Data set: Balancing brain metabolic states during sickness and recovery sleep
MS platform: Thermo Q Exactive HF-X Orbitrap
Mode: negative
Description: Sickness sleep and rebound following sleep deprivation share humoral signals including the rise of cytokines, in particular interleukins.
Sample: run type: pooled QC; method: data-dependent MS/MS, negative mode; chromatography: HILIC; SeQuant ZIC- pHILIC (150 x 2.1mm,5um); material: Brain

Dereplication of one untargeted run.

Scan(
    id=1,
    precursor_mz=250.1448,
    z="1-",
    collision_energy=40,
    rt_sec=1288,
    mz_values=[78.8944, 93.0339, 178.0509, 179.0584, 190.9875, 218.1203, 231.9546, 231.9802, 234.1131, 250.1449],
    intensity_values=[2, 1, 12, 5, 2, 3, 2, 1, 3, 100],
    annotation=["", "C6H5O-", "C9H8NO3-", "C9H9NO3-•", "", "", "", "", "C13H16NO3-", "precursor"]
)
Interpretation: Ion C14H20NO3-, likely [M-H]- of C14H21NO3; structure open.

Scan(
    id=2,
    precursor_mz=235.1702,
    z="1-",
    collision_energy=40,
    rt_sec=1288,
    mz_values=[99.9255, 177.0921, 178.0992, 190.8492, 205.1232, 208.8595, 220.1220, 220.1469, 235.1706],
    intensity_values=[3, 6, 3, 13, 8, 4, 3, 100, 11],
    annotation=["", "C11H13O2-", "", "", "C13H17O2-", "", "", "C14H20O2-•", "precursor"]
)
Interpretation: Ion C15H23O2-, likely [M-H]- of C15H24O2; structure open. Likely class: Phenols.
Possible structures for C15H24O2 [M-H]- (probability): 2,6-di-tert-butyl-4-methoxyphenol, COc1cc(C(C)(C)C)c(O)c(C(C)(C)C)c1, p=0.31 | 2,5-Di-tert-butyl-4-methoxyphenol, COc1cc(C(C)(C)C)c(O)cc1C(C)(C)C, p=0.16 | not listed, p=0.53

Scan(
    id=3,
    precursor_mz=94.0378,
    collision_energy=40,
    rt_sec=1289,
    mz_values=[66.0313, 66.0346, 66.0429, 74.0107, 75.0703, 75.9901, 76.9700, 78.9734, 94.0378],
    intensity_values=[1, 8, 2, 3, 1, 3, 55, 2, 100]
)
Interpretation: Unassigned.

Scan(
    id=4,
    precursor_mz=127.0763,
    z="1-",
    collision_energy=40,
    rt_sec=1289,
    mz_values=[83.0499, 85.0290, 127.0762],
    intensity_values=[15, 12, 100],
    annotation=["C5H7O-", "C4H5O2-", "precursor"]
)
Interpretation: Ion C7H11O2-, likely [M-H]- of C7H12O2; structure open.

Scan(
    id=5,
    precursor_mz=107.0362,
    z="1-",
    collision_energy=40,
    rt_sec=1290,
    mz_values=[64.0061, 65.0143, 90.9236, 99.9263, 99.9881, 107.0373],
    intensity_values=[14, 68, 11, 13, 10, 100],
    annotation=["C3N2-•", "C3HN2-", "", "", "", "precursor"]
)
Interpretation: Ion C4H3N4-, likely [M-H]- of C4H4N4; structure open.

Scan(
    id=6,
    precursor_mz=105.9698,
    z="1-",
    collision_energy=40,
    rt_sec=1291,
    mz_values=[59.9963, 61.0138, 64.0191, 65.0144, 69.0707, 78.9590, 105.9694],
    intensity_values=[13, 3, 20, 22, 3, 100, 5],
    annotation=["", "", "", "", "", "O3P-", "precursor"]
)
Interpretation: The ion is CHNO3P-. Another ion of the same compound would help confirm this.

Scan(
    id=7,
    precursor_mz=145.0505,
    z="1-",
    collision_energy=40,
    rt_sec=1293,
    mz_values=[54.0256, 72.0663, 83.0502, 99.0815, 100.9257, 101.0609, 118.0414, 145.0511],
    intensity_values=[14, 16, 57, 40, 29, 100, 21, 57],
    annotation=["", "", "C5H7O-", "", "", "C5H9O2-", "", "precursor"]
)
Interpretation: The ion is C6H9O4-. Likely class: Fatty Acyls.

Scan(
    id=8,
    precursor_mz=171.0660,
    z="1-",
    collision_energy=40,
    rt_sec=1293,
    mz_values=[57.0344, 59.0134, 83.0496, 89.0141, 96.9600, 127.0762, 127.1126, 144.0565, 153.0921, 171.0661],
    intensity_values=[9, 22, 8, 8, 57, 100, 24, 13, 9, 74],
    annotation=["C3H5O-", "C2H3O2-", "C5H7O-", "", "", "C7H11O2-", "", "", "", "precursor"]
)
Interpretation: The ion is C8H11O4-.

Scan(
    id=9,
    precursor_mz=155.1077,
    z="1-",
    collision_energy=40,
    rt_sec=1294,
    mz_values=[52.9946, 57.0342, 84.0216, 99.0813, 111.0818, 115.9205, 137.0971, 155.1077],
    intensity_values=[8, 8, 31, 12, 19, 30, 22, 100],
    annotation=["", "C3H5O-", "", "C6H11O-", "C7H11O-", "", "C9H13O-", "precursor"]
)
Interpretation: Ion C9H15O2-, likely [M-H]- of C9H16O2; structure open.
Possible structures for C9H16O2 [M-H]- (probability): 4-Hydroxynonenal, CCCCCC(O)C=CC=O, p=0.21 | not listed, p=0.79

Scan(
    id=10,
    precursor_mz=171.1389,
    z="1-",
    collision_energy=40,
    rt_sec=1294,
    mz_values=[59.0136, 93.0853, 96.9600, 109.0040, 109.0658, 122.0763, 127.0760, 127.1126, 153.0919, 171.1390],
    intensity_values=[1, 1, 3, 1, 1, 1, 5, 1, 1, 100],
    annotation=["C2H3O2-", "", "", "", "C7H9O-", "", "C7H11O2-", "C8H15O-", "", "precursor"]
)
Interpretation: Ion C10H19O2-, likely [M-H]- of C10H20O2; structure open.

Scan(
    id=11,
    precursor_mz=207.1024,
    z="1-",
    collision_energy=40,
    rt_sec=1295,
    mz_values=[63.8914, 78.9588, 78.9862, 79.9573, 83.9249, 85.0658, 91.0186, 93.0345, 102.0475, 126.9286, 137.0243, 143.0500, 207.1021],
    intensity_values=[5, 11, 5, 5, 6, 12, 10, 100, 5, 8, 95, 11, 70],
    annotation=["", "", "", "", "", "C5H9O-", "", "C6H5O-", "", "", "C7H5O3-", "C10H7O-", "precursor"]
)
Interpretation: Ion C12H15O3-, likely [M-H]- of C12H16O3; structure open.
Possible structures for C12H16O3 [M-H]- (probability): Isoamyl salicylate, CC(C)CCOC(=O)c1ccccc1O, p=0.35 | Amyl salicylate, CCCCCOC(=O)c1ccccc1O, p=0.21 | 2-methylbutyl 2-hydroxybenzoate, CCC(C)COC(=O)c1ccccc1O, p=0.04 | not listed, p=0.40

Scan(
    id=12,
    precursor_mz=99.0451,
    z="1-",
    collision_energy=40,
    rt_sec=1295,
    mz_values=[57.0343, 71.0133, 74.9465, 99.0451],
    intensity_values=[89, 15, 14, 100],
    annotation=["C3H5O-", "C3H3O2-", "", "precursor"]
)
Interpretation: Ion C5H7O2-, likely [M-H]- of C5H8O2; structure open.
Possible structures for C5H8O2 [M-H]- (probability): Acetylacetone, CC(=O)CC(C)=O, p=0.24 | 4-hydroxy-3-penten-2-one, CC(=O)C=C(C)O, p=0.03 | CCC(=O)C(C)=O, p=0.03 | not listed, p=0.70

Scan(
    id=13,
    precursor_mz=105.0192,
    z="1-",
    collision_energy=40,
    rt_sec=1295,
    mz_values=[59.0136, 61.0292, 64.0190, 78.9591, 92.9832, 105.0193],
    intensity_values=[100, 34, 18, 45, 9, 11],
    annotation=["C2H3O2-", "C2H5O2-", "", "", "", "precursor"]
)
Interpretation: The ion is C3H5O4-.

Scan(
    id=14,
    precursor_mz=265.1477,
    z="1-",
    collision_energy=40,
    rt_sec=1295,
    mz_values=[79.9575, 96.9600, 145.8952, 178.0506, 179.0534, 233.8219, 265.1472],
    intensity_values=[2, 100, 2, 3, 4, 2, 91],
    annotation=["", "HO4S-", "", "", "", "", "precursor"]
)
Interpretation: Ion C12H25O4S-, likely [M-H]- of C12H26O4S; structure open.
Possible structures for C12H26O4S [M-H]- (probability): Dodecyl sulfate, CCCCCCCCCCCCOS(=O)(=O)O, p=0.30 | dodecan-5-yl hydrogen sulfate, CCCCCCCC(CCCC)OS(=O)(=O)O, p=0.06 | dodecan-6-yl hydrogen sulfate, CCCCCCC(CCCCC)OS(=O)(=O)O, p=0.05 | 7-methylundecyl hydrogen sulfate, CCCCC(C)CCCCCCOS(=O)(=O)O, p=0.04 | not listed, p=0.55

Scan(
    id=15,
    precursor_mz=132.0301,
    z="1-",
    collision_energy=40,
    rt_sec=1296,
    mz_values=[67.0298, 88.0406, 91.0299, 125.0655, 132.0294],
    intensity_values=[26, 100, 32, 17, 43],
    annotation=["", "C3H6NO2-", "", "", "precursor"]
)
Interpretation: The ion is C4H6NO4-. Likely class: Carboxylic acids and derivatives.

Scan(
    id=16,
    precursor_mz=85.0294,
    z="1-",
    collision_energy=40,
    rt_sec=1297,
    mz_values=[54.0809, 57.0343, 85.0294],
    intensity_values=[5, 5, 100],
    annotation=["", "C3H5O-", "precursor"]
)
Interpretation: The ion is C4H5O2-. Another ion of the same compound would help confirm this.

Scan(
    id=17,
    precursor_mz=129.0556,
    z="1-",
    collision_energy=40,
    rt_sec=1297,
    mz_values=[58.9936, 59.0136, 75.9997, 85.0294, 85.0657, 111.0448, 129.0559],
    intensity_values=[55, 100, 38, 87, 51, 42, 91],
    annotation=["", "C2H3O2-", "", "C4H5O2-", "C5H9O-", "C6H7O2-", "precursor"]
)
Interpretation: The ion is C6H9O3-.

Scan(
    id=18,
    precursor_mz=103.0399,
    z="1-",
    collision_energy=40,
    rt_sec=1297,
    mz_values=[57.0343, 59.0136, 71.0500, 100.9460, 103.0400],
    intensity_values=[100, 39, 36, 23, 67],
    annotation=["C3H5O-", "C2H3O2-", "", "", "precursor"]
)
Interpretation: The ion is C4H7O3-.

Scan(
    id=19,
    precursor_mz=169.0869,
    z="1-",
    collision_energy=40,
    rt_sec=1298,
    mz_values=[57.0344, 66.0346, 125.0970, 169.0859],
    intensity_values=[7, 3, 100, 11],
    annotation=["C3H5O-", "", "C8H13O-", "precursor"]
)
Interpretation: Ion C9H13O3-, likely [M-H]- of C9H14O3; structure open.
Possible structures for C9H14O3 [M-H]- (probability): CC(=O)C1CC(C(=O)O)C1(C)C, p=0.07 | 2,2-dimethyl-4-oxocyclohexane-1-carboxylic acid, CC1(C)CC(=O)CCC1C(=O)O, p=0.07 | 3,3-dimethyl-4-oxocyclohexane-1-carboxylic acid, CC1(C)CC(C(=O)O)CCC1=O, p=0.05 | 2,2-dimethyl-5-oxocyclohexane-1-carboxylic acid, CC1(C)CCC(=O)CC1C(=O)O, p=0.04 | 1-methyl-2-oxabicyclo[2.2.2]octane-3-carboxylic acid, CC12CCC(CC1)C(C(=O)O)O2, p=0.03 | not listed, p=0.74

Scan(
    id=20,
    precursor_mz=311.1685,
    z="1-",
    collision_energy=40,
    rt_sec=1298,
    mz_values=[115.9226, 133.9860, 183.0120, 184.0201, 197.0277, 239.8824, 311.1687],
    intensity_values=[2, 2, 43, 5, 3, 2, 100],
    annotation=["", "", "C8H7O3S-", "C8H8O3S-•", "C9H9O3S-", "", "precursor"]
)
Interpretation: The ion is C17H27O3S-.

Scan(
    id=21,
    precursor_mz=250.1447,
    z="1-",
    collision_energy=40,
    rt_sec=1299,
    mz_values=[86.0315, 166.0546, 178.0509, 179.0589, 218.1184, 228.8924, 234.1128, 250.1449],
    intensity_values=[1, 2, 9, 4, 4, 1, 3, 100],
    annotation=["", "", "C9H8NO3-", "C9H9NO3-•", "C13H16NO2-", "", "C13H16NO3-", "precursor"]
)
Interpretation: Ion C14H20NO3-, likely [M-H]- of C14H21NO3; structure open.

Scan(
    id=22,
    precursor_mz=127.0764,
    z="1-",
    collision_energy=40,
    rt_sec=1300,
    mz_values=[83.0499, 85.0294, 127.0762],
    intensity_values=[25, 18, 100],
    annotation=["C5H7O-", "C4H5O2-", "precursor"]
)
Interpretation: Ion C7H11O2-, likely [M-H]- of C7H12O2; structure open.

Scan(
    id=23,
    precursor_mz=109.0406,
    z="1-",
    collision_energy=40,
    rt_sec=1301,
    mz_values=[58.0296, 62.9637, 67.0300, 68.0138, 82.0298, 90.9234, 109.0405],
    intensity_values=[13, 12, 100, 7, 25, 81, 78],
    annotation=["", "", "C3H3N2-", "C3H2NO-", "C4H4NO-", "", "precursor"]
)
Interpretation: Ion C5H5N2O-, likely [M-H]- of C5H6N2O; structure open.
Possible structures for C5H6N2O [M-H]- (probability): 1-Acetylimidazole, CC(=O)n1ccnc1, p=0.30 | 1-acetylaziridine-2-carbonitrile, CC(=O)N1CC1C#N, p=0.10 | N-[(Z)-2-cyanoethenyl]acetamide, CC(=O)NC=CC#N, p=0.07 | N-(1-cyanoethenyl)acetamide, C=C(C#N)NC(C)=O, p=0.04 | not listed, p=0.49

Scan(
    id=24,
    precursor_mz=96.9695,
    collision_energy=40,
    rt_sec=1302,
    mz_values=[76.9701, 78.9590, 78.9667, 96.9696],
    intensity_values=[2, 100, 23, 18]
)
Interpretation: No confident match or formula.

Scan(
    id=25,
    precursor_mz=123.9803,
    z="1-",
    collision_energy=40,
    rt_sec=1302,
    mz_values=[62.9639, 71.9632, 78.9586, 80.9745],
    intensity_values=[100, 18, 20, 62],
    annotation=["", "", "O3P-", "H2O3P-"]
)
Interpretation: Ion CH3NO4P-, likely [M-H]- of CH4NO4P; structure open.
Possible structures for CH4NO4P [M-H]- (probability): carbamoylphosphonic acid, NC(=O)P(=O)(O)O, p=0.46 | not listed, p=0.54

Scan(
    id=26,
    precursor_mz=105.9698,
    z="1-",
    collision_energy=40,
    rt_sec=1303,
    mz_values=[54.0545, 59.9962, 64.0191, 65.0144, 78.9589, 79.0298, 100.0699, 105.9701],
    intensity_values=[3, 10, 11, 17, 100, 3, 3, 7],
    annotation=["", "", "", "", "O3P-", "", "", "precursor"]
)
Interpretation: The ion is CHNO3P-. Another ion of the same compound would help confirm this.

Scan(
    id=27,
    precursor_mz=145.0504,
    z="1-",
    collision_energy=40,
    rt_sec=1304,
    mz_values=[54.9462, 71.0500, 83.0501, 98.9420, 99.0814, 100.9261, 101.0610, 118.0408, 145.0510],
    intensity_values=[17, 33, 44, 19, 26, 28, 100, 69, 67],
    annotation=["", "C4H7O-", "C5H7O-", "", "", "", "C5H9O2-", "", "precursor"]
)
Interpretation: The ion is C6H9O4-.

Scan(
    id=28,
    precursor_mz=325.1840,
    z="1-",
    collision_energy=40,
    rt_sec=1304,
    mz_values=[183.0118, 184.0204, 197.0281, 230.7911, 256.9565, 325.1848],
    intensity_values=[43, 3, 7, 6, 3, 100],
    annotation=["C8H7O3S-", "", "C9H9O3S-", "", "", "precursor"]
)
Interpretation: Ion C18H29O3S-, likely [M-H]- of C18H30O3S; structure open.
Possible structures for C18H30O3S [M-H]- (probability): Dodecylbenzenesulfonic acid, CCCCCCCCCCCCc1ccc(S(=O)(=O)O)cc1, p=0.30 | 4-dodecan-3-ylbenzenesulfonic acid, CCCCCCCCCC(CC)c1ccc(S(=O)(=O)O)cc1, p=0.14 | 2-dodecylbenzenesulfonic acid, CCCCCCCCCCCCc1ccccc1S(=O)(=O)O, p=0.04 | 3-dodecylbenzenesulfonic acid, CCCCCCCCCCCCc1cccc(S(=O)(=O)O)c1, p=0.03 | not listed, p=0.49

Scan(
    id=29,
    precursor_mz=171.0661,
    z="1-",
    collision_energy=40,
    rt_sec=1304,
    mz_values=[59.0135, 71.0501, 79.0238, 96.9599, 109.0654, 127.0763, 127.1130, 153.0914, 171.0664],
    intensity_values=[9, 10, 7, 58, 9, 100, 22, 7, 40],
    annotation=["C2H3O2-", "C4H7O-", "", "", "C7H9O-", "C7H11O2-", "", "", "precursor"]
)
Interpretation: The ion is C8H11O4-.

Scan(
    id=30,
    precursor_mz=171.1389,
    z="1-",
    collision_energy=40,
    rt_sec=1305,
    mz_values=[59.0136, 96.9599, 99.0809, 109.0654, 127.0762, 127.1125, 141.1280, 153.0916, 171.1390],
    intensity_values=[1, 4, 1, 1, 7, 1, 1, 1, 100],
    annotation=["C2H3O2-", "", "C6H11O-", "C7H9O-", "C7H11O2-", "C8H15O-", "C9H17O-", "", "precursor"]
)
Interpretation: Ion C10H19O2-, likely [M-H]- of C10H20O2; structure open.
